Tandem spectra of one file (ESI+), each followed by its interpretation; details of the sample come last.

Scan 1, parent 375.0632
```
62.0600: 2
186.1849: 3
238.1792: 2
252.0104: 6
256.0419: 11 = C14H10NO2S+
280.0059: 2
284.0366: 17 = C15H10NO3S+ (loss of C2H5NO3)
285.0179: 3
286.0523: 4 = C15H12NO3S+ (loss of C2H3NO3)
297.0076: 3
299.0238: 3
312.0314: 45 = C16H10NO4S+ (loss of CH5NO2)
313.0333: 3
314.0469: 28 = C16H12NO4S+ (loss of CH3NO2)
315.0507: 3
330.0418: 5 = C16H12NO5S+ (loss of CH3NO)
333.0747: 5
357.0527: 67 = C17H13N2O5S+ (loss of H2O)
358.0358: 100 = C17H12NO6S+ (loss of NH3)
359.0401: 4
375.0628: 29 = precursor
```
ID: Ion C17H15N2O6S+, likely [M+H]+ of C17H14N2O6S; structure open. It comes off at 4.4 min.

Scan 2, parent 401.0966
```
95.0853: 4 = C7H11+
109.1009: 3
120.0441: 8 = C7H6NO+
139.1114: 5
160.0751: 3
162.0545: 7 = C9H8NO2+
173.1162: 3
184.0752: 7 = C12H10NO+
202.0857: 15 = C12H12NO2+
204.1013: 6
212.1063: 3
214.1215: 4
245.1509: 4
255.0648: 7 = C15H11O4+
261.1454: 23
280.0593: 7 = C16H10NO4+
282.0756: 30 = C16H12NO4+
282.1103: 4
298.0707: 4 = C16H12NO5+
300.0866: 4
321.1227: 5
322.1058: 5
326.0649: 60 = C17H12NO6+ (loss of C2H5NO2)
327.0691: 8
337.0808: 100 = C18H13N2O5+ (loss of CH2O2 + H2O)
338.0826: 12
344.0753: 36 = C17H14NO7+ (loss of C2H3NO)
345.0779: 4
355.0916: 41 = C18H15N2O6+ (loss of CH2O2)
356.0943: 4
357.1430: 8
365.1486: 4
383.0863: 94 = C19H15N2O7+ (loss of H2O)
384.0897: 11
384.2162: 5
401.0969: 84 = precursor
```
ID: Ion C19H17N2O8+, likely [M+H]+ of C19H16N2O8; structure open. It comes off at 4.5 min.

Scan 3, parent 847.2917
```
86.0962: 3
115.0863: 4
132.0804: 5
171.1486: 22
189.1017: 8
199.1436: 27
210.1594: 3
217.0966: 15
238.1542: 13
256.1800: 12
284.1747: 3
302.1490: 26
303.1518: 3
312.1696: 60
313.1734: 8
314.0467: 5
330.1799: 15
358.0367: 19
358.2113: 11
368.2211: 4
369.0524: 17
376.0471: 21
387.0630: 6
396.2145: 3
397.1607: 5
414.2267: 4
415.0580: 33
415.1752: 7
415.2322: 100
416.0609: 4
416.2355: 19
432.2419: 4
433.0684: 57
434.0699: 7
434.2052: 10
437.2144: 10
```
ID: No annotation. It comes off at 4.6 min.

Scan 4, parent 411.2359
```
81.0697: 34 = C6H9+
93.0696: 23 = C7H9+
95.0853: 50 = C7H11+
105.0696: 20 = C8H9+
107.0852: 38 = C8H11+
109.1009: 26 = C8H13+
119.0852: 37 = C9H11+
121.1008: 20
123.0437: 37 = C7H7O2+
125.0594: 20 = C7H9O2+
125.0957: 20 = C8H13O+
133.1008: 28 = C10H13+
139.0386: 58 = C7H7O3+
145.1007: 22 = C11H13+
147.1164: 27 = C11H15+
153.0541: 59 = C8H9O3+
175.0750: 18 = C11H11O2+
175.1476: 33 = C13H19+
177.0542: 20 = C10H9O3+
185.1319: 20 = C14H17+
193.1582: 22 = C13H21O+
203.1424: 34 = C14H19O+
205.0853: 19 = C12H13O3+
217.0853: 23 = C13H13O3+
221.1528: 48 = C14H21O2+
245.1172: 20
297.1837: 19 = C20H25O2+
325.1788: 30 = C21H25O3+ (loss of CH10O4)
329.2101: 18 = C21H29O3+ (loss of CH6O4)
343.1891: 33 = C21H27O4+ (loss of CH8O3)
347.2200: 22 = C21H31O4+ (loss of CH2O2 + H2O)
357.2045: 27 = C22H29O4+ (loss of 3 H2O)
375.2149: 19 = C22H31O5+ (loss of 2 H2O)
392.2203: 20
393.2245: 18
411.2350: 100 = precursor
```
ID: Ion C22H35O7+, likely [M+H]+ of C22H34O7; structure open. It comes off at 4.6 min.

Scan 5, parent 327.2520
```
67.0542: 67 = C5H7+
69.0698: 19 = C5H9+
79.0540: 29 = C6H7+
81.0697: 100 = C6H9+
91.0539: 21 = C7H7+
93.0696: 86 = C7H9+
95.0853: 71 = C7H11+
99.0438: 21 = C5H7O2+
105.0696: 23 = C8H9+
107.0852: 75 = C8H11+
109.1009: 72 = C8H13+
119.0852: 42 = C9H11+
121.1008: 93
123.1165: 52 = C9H15+
131.0851: 35 = C10H11+
133.1008: 43 = C10H13+
135.0801: 54 = C9H11O+
135.1164: 66 = C10H15+
145.1007: 27 = C11H13+
147.1164: 33 = C11H15+
149.0957: 76 = C10H13O+
149.1320: 46 = C11H17+
159.1164: 22 = C12H15+
161.0957: 19 = C11H13O+
161.1319: 24 = C12H17+
163.1113: 44 = C11H15O+
163.1478: 22 = C12H19+
175.1114: 20 = C12H15O+
175.1476: 23 = C13H19+
177.1270: 20 = C12H17O+
181.1217: 19 = C11H17O2+
217.1944: 30 = C16H25+
241.1944: 37 = C18H25+ (loss of CH10O4)
259.2049: 50 = C18H27O+ (loss of CH8O3)
277.2150: 26 = C18H29O2+ (loss of CH6O2)
291.2308: 56 = C19H31O2+ (loss of 2 H2O)
```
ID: The ion is C19H35O4+. It comes off at 4.7 min.

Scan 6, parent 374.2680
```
60.0445: 4 = C2H6NO+
138.0910: 10 = C8H12NO+
166.0859: 3
184.0964: 100 = C9H14NO3+
185.0997: 5
374.2677: 32 = precursor
```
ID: C23H36NO3+ fits the precursor and fragments; [M+H]+ of C23H35NO3. Structure not assigned. It comes off at 4.8 min.

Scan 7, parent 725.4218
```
81.0697: 4
95.0853: 4 = C7H11+
107.0854: 4 = C8H11+
123.0438: 9 = C7H7O2+
125.0959: 3
141.0543: 4
187.1475: 3
201.0900: 5 = C13H13O2+
203.1056: 3
205.1582: 7 = C14H21O+
211.1116: 3
219.1011: 3
221.1168: 4 = C13H17O3+
223.1685: 12 = C14H23O2+
245.1508: 3
270.0761: 3
281.1899: 4
291.1728: 3
299.1991: 4
309.1836: 8 = C21H25O2+
317.2107: 4
327.1946: 12 = C21H27O3+
331.1872: 3
345.2050: 23 = C21H29O4+
357.1652: 4
363.2148: 100 = C21H31O5+
364.2179: 13
385.1978: 17
386.2011: 3
391.2078: 4
427.0572: 4
428.0611: 6
429.0580: 8
445.0682: 7
446.0722: 10
447.0691: 17
```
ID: The ion is C42H61O10+. It comes off at 4.8 min.

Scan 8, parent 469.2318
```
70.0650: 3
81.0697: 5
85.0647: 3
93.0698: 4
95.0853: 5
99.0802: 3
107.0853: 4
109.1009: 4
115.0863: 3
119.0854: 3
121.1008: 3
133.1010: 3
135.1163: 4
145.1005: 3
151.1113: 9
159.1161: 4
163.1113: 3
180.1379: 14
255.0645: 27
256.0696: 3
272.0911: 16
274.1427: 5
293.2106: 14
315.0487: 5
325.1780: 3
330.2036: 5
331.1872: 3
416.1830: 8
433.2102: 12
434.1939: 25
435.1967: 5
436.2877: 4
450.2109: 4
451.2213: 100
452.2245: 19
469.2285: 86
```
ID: No annotation. It comes off at 4.9 min.

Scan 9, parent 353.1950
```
67.0542: 8 = C5H7+
71.0126: 9 = C3H3O2+
71.0854: 20 = C5H11+
79.0540: 6 = C6H7+
81.0697: 30 = C6H9+
83.0854: 8 = C6H11+
91.0540: 10 = C7H7+
93.0696: 12 = C7H9+
95.0489: 9 = C6H7O+
95.0853: 11 = C7H11+
97.0282: 9 = C5H5O2+
99.0802: 24 = C6H11O+
105.0696: 5 = C8H9+
107.0852: 9 = C8H11+
109.0646: 24 = C7H9O+
109.1010: 8 = C8H13+
111.0801: 9 = C7H11O+
119.0852: 11 = C9H11+
121.1010: 7
133.1009: 7 = C10H13+
135.0801: 15 = C9H11O+
137.0594: 86 = C8H9O2+
137.0957: 7 = C9H13O+
141.0906: 16 = C8H13O2+
151.1113: 63 = C10H15O+
153.0905: 10 = C9H13O2+
159.1164: 8 = C12H15+
163.0749: 24 = C10H11O2+
177.0906: 7 = C11H13O2+
177.1267: 11 = C12H17O+
181.0854: 61 = C10H13O3+
213.1115: 53 = C11H17O4+
275.1996: 19 = C18H27O2+ (loss of CH2O4)
292.2266: 7
293.2104: 100
303.1579: 6 = C18H23O4+ (loss of CH6O2)
```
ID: Ion formula probably C19H29O6+. It comes off at 4.9 min.

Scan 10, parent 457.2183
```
71.0491: 2 = C4H7O+
81.0696: 1
95.0854: 1
107.0853: 1
111.0802: 1
150.0545: 1
189.0908: 1
316.1874: 1
397.1973: 46 = C22H30NaO5+ (loss of C2H4O2)
398.2007: 7
457.2182: 100 = precursor
```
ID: Ion C24H34NaO7+, likely [M+Na]+ of C24H34O7; structure open. It comes off at 5.0 min.

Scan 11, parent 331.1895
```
81.0697: 17 = C6H9+
85.0646: 15 = C5H9O+
93.0697: 13 = C7H9+
95.0489: 28 = C6H7O+
95.0853: 19 = C7H11+
105.0696: 15 = C8H9+
107.0853: 23 = C8H11+
109.0645: 17 = C7H9O+
109.1010: 14 = C8H13+
113.0957: 13 = C7H13O+
119.0852: 14 = C9H11+
121.1009: 18
123.0437: 62 = C7H7O2+
131.0852: 14 = C10H11+
133.1008: 28 = C10H13+
141.0542: 27 = C7H9O3+
145.1008: 24 = C11H13+
147.1164: 49 = C11H15+
149.1321: 27 = C11H17+
159.1163: 14 = C12H15+
173.1320: 49 = C13H17+
189.1268: 43 = C13H17O+
191.1425: 75 = C13H19O+
247.1324: 15 = C15H19O3+ (loss of C5H8O)
253.1580: 66 = C18H21O+ (loss of C2H6O3)
255.1372: 14 = C17H19O2+ (loss of C3H8O2)
271.1685: 57 = C18H23O2+ (loss of C2H4O2)
273.1477: 24 = C17H21O3+ (loss of C3H6O)
288.0861: 37
289.0894: 38
289.1789: 26 = C18H25O3+ (loss of C2H2O)
295.1689: 48 = C20H23O2+ (loss of 2 H2O)
295.2256: 14
313.1796: 57 = C20H25O3+ (loss of H2O)
314.0470: 18
331.1888: 100 = precursor
```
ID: The ion is C20H27O4+. It comes off at 5.0 min.

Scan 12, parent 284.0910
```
91.0540: 29 = C7H7+
105.0332: 2
120.0441: 3
132.0440: 9 = C8H6NO+
194.0960: 2
210.0906: 4 = C14H12NO+ (loss of C2H2O3)
220.0751: 39 = C15H10NO+ (loss of CH2O2 + H2O)
221.0786: 4
222.0907: 18 = C15H12NO+ (loss of CH2O3)
238.0856: 100 = C15H12NO2+ (loss of CH2O2)
239.0889: 8
266.0801: 9 = C16H12NO3+ (loss of H2O)
284.0913: 4 = precursor
```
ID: Ion C16H14NO4+, likely [M+H]+ of C16H13NO4; structure open. It comes off at 5.0 min.

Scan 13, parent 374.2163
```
67.0542: 11 = C5H7+
71.0126: 13 = C3H3O2+
71.0491: 12 = C4H7O+
71.0854: 17 = C5H11+
81.0697: 18 = C6H9+
85.0282: 13 = C4H5O2+
91.0540: 20 = C7H7+
93.0697: 17 = C7H9+
95.0490: 12 = C6H7O+
95.0853: 13 = C7H11+
97.0282: 11 = C5H5O2+
99.0439: 29 = C5H7O2+
99.0802: 20 = C6H11O+
107.0853: 13 = C8H11+
109.0645: 38 = C7H9O+
109.1009: 11 = C8H13+
111.0802: 10 = C7H11O+
119.0853: 22 = C9H11+
135.0800: 28 = C9H11O+
137.0594: 98 = C8H9O2+
137.0957: 15 = C9H13O+
145.1007: 18 = C11H13+
147.0801: 10 = C10H11O+
151.1112: 13 = C10H15O+
163.0749: 56 = C10H11O2+
173.1321: 15 = C13H17+
181.0854: 100 = C10H13O3+
189.0905: 17 = C12H13O2+
199.0962: 29 = C10H15O4+
207.1010: 51
287.1635: 10
294.2138: 29
305.1738: 22
323.1844: 47
338.1376: 16
356.1477: 11
```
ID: The ion is C18H32NO7+. It comes off at 5.0 min.

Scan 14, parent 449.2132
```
74.0598: 2
102.0548: 3
120.0652: 8
137.0455: 2
185.0418: 2
243.1371: 4
269.1894: 2
287.1612: 2
317.1713: 4 = C17H26NaO4+
331.1893: 5 = C20H27O4+
371.1810: 2
392.0650: 2
399.1764: 8
417.1870: 100 = C21H30NaO7+ (loss of CH4O)
418.1904: 13
431.1995: 6
449.2096: 31 = precursor
```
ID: Ion C22H34NaO8+, likely [M+Na]+ of C22H34O8; structure open. It comes off at 5.0 min.

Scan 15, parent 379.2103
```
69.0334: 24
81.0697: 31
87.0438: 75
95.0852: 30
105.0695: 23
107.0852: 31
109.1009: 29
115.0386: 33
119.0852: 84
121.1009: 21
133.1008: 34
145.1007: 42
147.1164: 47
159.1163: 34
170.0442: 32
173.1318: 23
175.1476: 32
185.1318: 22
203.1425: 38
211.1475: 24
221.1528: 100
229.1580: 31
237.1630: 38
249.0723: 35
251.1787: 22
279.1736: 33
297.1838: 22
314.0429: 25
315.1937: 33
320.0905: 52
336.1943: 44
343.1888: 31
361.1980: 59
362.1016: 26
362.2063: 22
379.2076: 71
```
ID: Unassigned. It comes off at 5.1 min.

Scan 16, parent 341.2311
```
67.0541: 15 = C5H7+
69.0698: 7 = C5H9+
71.0490: 10 = C4H7O+
71.0854: 16 = C5H11+
79.0540: 12 = C6H7+
81.0696: 31 = C6H9+
85.1009: 7 = C6H13+
91.0539: 7 = C7H7+
93.0696: 20 = C7H9+
95.0852: 23 = C7H11+
99.0438: 17 = C5H7O2+
99.0801: 20 = C6H11O+
105.0696: 10 = C8H9+
107.0852: 17 = C8H11+
109.1008: 14 = C8H13+
113.0958: 10 = C7H13O+
119.0852: 28 = C9H11+
121.1008: 70
131.0700: 11 = C6H11O3+
131.0850: 9 = C10H11+
133.1008: 14 = C10H13+
135.1164: 47 = C10H15+
145.1007: 46 = C11H13+
147.0800: 8 = C10H11O+
147.1164: 7 = C11H15+
157.1007: 7 = C12H13+
159.1163: 14 = C12H15+
161.0956: 15 = C11H13O+
163.1112: 100 = C11H15O+
181.1218: 14 = C11H17O2+
195.1373: 25 = C12H19O2+
240.2314: 20
257.1893: 14 = C18H25O+ (loss of CH8O4)
275.1999: 13 = C18H27O2+ (loss of CH6O3)
289.2164: 8
303.1555: 14
```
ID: Ion formula probably C19H33O5+. It comes off at 5.1 min.

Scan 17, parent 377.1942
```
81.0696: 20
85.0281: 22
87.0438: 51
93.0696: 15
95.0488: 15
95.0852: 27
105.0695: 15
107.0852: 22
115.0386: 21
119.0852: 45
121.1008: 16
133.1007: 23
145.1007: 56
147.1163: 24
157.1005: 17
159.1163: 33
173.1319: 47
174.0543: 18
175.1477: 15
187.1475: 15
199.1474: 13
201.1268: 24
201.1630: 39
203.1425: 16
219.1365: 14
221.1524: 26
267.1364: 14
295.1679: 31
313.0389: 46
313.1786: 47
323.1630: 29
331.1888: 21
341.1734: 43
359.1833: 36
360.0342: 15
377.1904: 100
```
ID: Unknown. It comes off at 5.1 min.

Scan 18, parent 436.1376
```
163.0383: 4
255.0881: 26 = C15H13NO3+•
256.0929: 3
270.0753: 6 = C15H12NO4+
271.0820: 3
320.1483: 25
330.1112: 12 = C21H16NO3+
346.0695: 25 = C20H12NO5+ (loss of C4H10O2)
346.1066: 3
347.0730: 4
348.1220: 4
358.1060: 8 = C22H16NO4+ (loss of C2H6O3)
360.0851: 63 = C21H14NO5+ (loss of C3H8O2)
361.0916: 22
362.1373: 3
372.1214: 17 = C23H18NO4+ (loss of CH2O2 + H2O)
373.1263: 3
374.1007: 56 = C22H16NO5+ (loss of C2H6O2)
375.1080: 39 = C22H17NO5+•
376.1136: 8
385.0930: 17 = C23H15NO5+•
385.1973: 7
386.0981: 4
390.1324: 19 = C23H20NO5+ (loss of CH2O2)
391.1348: 4
392.1113: 10 = C22H18NO6+ (loss of C2H4O)
400.1164: 100 = C24H18NO5+ (loss of 2 H2O)
401.1203: 15
403.1035: 76 = C23H17NO6+•
403.2074: 47
404.1072: 12
404.2109: 15
417.2263: 4
418.1275: 90 = C24H20NO6+ (loss of H2O)
419.1310: 15
436.1384: 56 = precursor
```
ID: The ion is C24H22NO7+. It comes off at 5.1 min.

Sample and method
Organism: Alternaria
Mass spectrometer: Q Exactive
Preparation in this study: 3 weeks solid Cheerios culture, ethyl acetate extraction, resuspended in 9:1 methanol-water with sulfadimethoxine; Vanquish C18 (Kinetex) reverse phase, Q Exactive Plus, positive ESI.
Material: fungal culture extract
Method: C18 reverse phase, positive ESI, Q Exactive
Extract: ethyl acetate
Time: 3 weeks
Dataset: Chemical and Genetic Fungal Diversity
